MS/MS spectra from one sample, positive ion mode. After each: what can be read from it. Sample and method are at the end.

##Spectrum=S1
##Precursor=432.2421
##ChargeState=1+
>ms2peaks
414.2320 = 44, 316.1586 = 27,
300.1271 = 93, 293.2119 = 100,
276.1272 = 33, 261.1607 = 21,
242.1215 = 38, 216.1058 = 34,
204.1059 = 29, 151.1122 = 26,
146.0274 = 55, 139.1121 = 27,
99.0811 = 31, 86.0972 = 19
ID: Ion C21H38NO6S+, likely [M+H]+ of C21H37NO6S; structure open. Eluted at 11.8 min.
Fragment ions: 86.0972 C5H12N+; 99.0811 C6H11O+; 139.1121 C9H15O+; 146.0274 C5H8NO2S+; 151.1122 C10H15O+; 204.1059 C9H18NO2S+; 216.1058 C10H18NO2S+; 242.1215 C12H20NO2S+; 276.1272 C12H22NO4S+; 293.2119 C18H29O3+; 300.1271 C14H22NO4S+; 316.1586 C15H26NO4S+; 414.2320 C21H36NO5S+ (H2O lost)

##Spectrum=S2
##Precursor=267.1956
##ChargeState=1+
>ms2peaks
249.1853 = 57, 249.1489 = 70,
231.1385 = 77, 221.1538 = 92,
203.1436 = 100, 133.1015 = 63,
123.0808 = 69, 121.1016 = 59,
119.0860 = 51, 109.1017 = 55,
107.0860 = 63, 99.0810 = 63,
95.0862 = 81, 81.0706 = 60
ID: Ion formula C16H27O3+; adduct and structure open. Eluted at 11.8 min.
Fragment ions: 81.0706 C6H9+; 95.0862 C7H11+; 99.0810 C6H11O+; 107.0860 C8H11+; 109.1017 C8H13+; 119.0860 C9H11+; 121.1016 C9H13+; 123.0808 C8H11O+; 133.1015 C10H13+; 203.1436 C14H19O+ (C2H8O2 lost); 221.1538 C14H21O2+ (C2H6O lost); 249.1853 C16H25O2+ (H2O lost)

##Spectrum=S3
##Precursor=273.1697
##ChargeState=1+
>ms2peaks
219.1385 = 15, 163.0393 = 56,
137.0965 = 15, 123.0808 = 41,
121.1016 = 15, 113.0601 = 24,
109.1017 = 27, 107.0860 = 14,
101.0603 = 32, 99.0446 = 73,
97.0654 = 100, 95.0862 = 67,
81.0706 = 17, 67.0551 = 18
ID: Ion formula C14H25O5+; adduct and structure open. Another ion of the same compound would help confirm this. Eluted at 11.8 min.
Fragment ions: 67.0551 C5H7+; 81.0706 C6H9+; 95.0862 C7H11+; 97.0654 C6H9O+; 99.0446 C5H7O2+; 101.0603 C5H9O2+; 107.0860 C8H11+; 109.1017 C8H13+; 113.0601 C6H9O2+; 121.1016 C9H13+; 123.0808 C8H11O+; 137.0965 C9H13O+; 219.1385 C14H19O2+ (3 H2O lost)

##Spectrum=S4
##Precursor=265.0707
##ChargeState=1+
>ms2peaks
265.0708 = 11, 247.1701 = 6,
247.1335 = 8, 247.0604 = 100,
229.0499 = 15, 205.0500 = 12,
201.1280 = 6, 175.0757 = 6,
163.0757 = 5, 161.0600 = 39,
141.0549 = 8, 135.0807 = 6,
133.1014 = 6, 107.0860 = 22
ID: Ion C13H13O6+, likely [M+H]+ of C13H12O6; structure open. Eluted at 11.8 min.
Fragment ions: 133.1014 C10H13+; 135.0807 C9H11O+; 141.0549 C7H9O3+; 161.0600 C10H9O2+; 163.0757 C10H11O2+; 175.0757 C11H11O2+ (C2H2O4 lost); 205.0500 C11H9O4+ (C2H4O2 lost); 229.0499 C13H9O4+ (2 H2O lost); 247.0604 C13H11O5+ (H2O lost); 265.0708 precursor

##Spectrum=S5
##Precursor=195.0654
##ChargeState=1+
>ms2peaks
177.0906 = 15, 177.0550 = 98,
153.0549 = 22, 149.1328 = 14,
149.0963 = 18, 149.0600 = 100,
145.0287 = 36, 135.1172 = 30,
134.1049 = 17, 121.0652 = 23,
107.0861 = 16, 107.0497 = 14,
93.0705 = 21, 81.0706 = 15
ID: Ion formula C10H11O4+; adduct and structure open. Eluted at 11.9 min.
Fragment ions: 81.0706 C6H9+; 93.0705 C7H9+; 107.0497 C7H7O+ (C3H4O3 lost); 107.0861 C8H11+ (C2O4 lost); 121.0652 C8H9O+ (C2H2O3 lost); 145.0287 C9H5O2+ (CH6O2 lost); 149.0600 C9H9O2+ (CH2O2 lost); 153.0549 C8H9O3+ (C2H2O lost); 177.0550 C10H9O3+ (H2O lost)

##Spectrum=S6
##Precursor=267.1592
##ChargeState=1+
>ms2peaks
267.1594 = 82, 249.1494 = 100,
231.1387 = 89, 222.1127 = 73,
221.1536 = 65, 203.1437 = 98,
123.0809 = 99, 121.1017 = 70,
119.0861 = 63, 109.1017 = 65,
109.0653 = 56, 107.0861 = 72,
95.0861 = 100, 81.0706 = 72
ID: Ion formula C15H23O4+; adduct and structure open. Eluted at 11.9 min.
Fragment ions: 81.0706 C6H9+; 95.0861 C7H11+; 107.0861 C8H11+; 109.0653 C7H9O+; 109.1017 C8H13+; 119.0861 C9H11+; 121.1017 C9H13+; 123.0809 C8H11O+; 203.1437 C14H19O+ (CH2O2 + H2O lost); 221.1536 C14H21O2+ (CH2O2 lost); 231.1387 C15H19O2+ (2 H2O lost); 249.1494 C15H21O3+ (H2O lost); 267.1594 precursor

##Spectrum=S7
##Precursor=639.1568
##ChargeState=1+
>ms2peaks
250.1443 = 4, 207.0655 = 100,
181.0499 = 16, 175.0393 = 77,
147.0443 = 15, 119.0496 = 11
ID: Ion formula C28H31O17+; adduct and structure open. Class: Organooxygen compounds. Eluted at 11.9 min.
Fragment ions: 119.0496 C8H7O+; 147.0443 C9H7O2+; 175.0393 C10H7O3+; 181.0499 C9H9O4+; 207.0655 C11H11O4+

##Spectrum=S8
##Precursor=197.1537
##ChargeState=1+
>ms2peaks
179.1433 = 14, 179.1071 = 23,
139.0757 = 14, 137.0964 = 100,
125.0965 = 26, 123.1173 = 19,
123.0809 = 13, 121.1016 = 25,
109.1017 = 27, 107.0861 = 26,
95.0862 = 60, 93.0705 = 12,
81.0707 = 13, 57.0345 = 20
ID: Ion C12H21O2+, likely [M+H]+ of C12H20O2; structure open. Eluted at 11.9 min.
Fragment ions: 57.0345 C3H5O+; 81.0707 C6H9+; 93.0705 C7H9+; 95.0862 C7H11+; 107.0861 C8H11+ (C4H10O2 lost); 109.1017 C8H13+ (C4H8O2 lost); 121.1016 C9H13+ (C3H8O2 lost); 123.0809 C8H11O+ (C4H10O lost); 123.1173 C9H15+ (C3H6O2 lost); 125.0965 C8H13O+ (C4H8O lost); 137.0964 C9H13O+ (C3H8O lost); 139.0757 C8H11O2+ (C4H10 lost); 179.1433 C12H19O+ (H2O lost)

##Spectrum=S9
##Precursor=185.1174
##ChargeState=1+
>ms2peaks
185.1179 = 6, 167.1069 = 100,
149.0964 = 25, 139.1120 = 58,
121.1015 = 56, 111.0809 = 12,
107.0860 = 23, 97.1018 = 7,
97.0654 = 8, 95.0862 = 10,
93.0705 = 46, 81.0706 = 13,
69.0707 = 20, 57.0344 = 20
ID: Ion formula C10H17O3+; adduct and structure open. Eluted at 11.9 min.
Fragment ions: 57.0344 C3H5O+; 69.0707 C5H9+; 81.0706 C6H9+; 93.0705 C7H9+ (C3H8O3 lost); 95.0862 C7H11+ (C3H6O3 lost); 97.0654 C6H9O+ (C4H8O2 lost); 97.1018 C7H13+ (C3H4O3 lost); 107.0860 C8H11+ (C2H6O3 lost); 111.0809 C7H11O+ (C3H6O2 lost); 121.1015 C9H13+ (CH2O2 + H2O lost); 139.1120 C9H15O+ (CH2O2 lost); 149.0964 C10H13O+ (2 H2O lost); 167.1069 C10H15O2+ (H2O lost); 185.1179 precursor

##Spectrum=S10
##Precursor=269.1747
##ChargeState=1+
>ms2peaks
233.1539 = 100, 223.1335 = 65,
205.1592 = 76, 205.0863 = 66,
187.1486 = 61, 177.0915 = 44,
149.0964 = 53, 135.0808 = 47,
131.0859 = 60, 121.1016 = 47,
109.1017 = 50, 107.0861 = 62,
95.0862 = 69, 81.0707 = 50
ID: Ion formula C15H25O4+; adduct and structure open. Eluted at 11.9 min.
Fragment ions: 81.0707 C6H9+; 95.0862 C7H11+; 107.0861 C8H11+; 109.1017 C8H13+; 121.1016 C9H13+; 131.0859 C10H11+; 135.0808 C9H11O+; 149.0964 C10H13O+; 187.1486 C14H19+ (CH6O4 lost); 205.1592 C14H21O+ (CH2O2 + H2O lost); 223.1335 C13H19O3+ (C2H6O lost); 233.1539 C15H21O2+ (2 H2O lost)

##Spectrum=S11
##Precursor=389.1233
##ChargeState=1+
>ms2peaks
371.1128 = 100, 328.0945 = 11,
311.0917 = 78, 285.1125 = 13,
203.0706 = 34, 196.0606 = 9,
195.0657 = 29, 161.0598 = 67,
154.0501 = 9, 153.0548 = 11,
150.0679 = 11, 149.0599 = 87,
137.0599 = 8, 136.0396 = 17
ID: Ion C20H21O8+, likely [M+H]+ of C20H20O8; structure open. Eluted at 11.9 min.
Fragment ions: 137.0599 C8H9O2+; 149.0599 C9H9O2+; 150.0679 C9H10O2+•; 153.0548 C8H9O3+; 161.0598 C10H9O2+; 195.0657 C10H11O4+; 203.0706 C12H11O3+; 285.1125 C17H17O4+; 311.0917 C18H15O5+ (C2H6O3 lost); 328.0945 C18H16O6+•; 371.1128 C20H19O7+ (H2O lost)

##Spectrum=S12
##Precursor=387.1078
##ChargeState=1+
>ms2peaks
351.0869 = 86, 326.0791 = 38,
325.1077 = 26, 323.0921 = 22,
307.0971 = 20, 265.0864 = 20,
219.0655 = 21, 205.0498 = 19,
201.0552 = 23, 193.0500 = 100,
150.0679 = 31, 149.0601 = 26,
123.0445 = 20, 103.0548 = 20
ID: Ion C20H19O8+, likely [M+H]+ of C20H18O8; structure open. Eluted at 11.9 min.
Fragment ions: 103.0548 C8H7+; 123.0445 C7H7O2+; 149.0601 C9H9O2+; 150.0679 C9H10O2+•; 193.0500 C10H9O4+; 201.0552 C12H9O3+; 205.0498 C11H9O4+; 219.0655 C12H11O4+; 265.0864 C17H13O3+; 307.0971 C19H15O4+ (CH4O4 lost); 323.0921 C19H15O5+ (CH2O2 + H2O lost); 325.1077 C19H17O5+ (CH2O3 lost); 326.0791 C18H14O6+•; 351.0869 C20H15O6+ (2 H2O lost)
Candidates for C20H18O8 [M+H]+, with the chance of each: DCA-CC, COc1cc(C2Oc3c(OC)cc(C=CC(=O)O)cc3C2C(=O)O)ccc1O 0.09; COc1cc(C=CC(=O)O)ccc1Oc1cc(C=CC(=O)O)cc(OC)c1O 0.04; other 0.87

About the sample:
Species: Mus musculus
Instrument: Q-Exactive
Study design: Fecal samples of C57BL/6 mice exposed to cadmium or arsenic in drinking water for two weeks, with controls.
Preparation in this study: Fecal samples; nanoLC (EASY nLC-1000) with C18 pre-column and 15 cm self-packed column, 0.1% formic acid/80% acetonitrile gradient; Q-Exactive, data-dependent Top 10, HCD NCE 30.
Medium: drinking water
Time: 2 weeks exposure
Material: feces
Method: nanoLC Q-Exactive positive DDA
Strain: C57BL/6
Project: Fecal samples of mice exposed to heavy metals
